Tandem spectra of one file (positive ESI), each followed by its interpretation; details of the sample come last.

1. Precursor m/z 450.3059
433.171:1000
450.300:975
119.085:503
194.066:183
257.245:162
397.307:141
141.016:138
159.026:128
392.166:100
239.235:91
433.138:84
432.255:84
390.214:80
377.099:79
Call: No confident match or formula. RT 62 s.

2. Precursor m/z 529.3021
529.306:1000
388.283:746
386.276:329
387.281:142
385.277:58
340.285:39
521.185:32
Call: No confident match or formula. RT 74 s.

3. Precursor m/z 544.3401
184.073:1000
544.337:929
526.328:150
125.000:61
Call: Level 3: LPC 20:4 | C28H50NO7P | [M+H]+. RT 79 s.
Fragment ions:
- 544.337: C28H51NO7P+ precursor
- 526.328: C28H49NO6P+
- 184.073: C5H15NO4P+
- 125.000: C2H6O4P+

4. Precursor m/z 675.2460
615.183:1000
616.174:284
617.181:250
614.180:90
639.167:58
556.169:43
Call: Unassigned. RT 93 s.

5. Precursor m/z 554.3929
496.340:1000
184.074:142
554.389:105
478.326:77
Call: No confident match or formula. RT 98 s.

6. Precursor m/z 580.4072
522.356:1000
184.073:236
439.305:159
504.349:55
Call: No confident match or formula. RT 116 s.

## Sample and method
Method: positive mode
Run type: pooled QC
Title: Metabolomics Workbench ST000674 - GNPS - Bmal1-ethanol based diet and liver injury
